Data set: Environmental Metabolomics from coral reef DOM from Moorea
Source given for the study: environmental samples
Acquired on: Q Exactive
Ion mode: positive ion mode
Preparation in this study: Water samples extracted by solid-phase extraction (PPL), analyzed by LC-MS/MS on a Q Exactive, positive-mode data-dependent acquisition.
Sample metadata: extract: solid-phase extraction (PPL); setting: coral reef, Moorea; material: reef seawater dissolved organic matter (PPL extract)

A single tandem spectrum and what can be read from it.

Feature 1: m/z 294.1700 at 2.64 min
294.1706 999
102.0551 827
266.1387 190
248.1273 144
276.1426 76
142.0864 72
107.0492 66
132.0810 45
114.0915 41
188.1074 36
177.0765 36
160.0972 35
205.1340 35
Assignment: The ion is C16H24NO4+.
Peak assignments: m/z 294.1706 C16H24NO4+ (precursor); m/z 266.1387 C14H20NO4+ (C2H4 lost); m/z 188.1074 C12H14NO+; m/z 160.0972 C7H14NO3+; m/z 142.0864 C7H12NO2+; m/z 132.0810 C9H10N+; m/z 114.0915 C6H12NO+; m/z 107.0492 C7H7O+; m/z 102.0551 C4H8NO2+
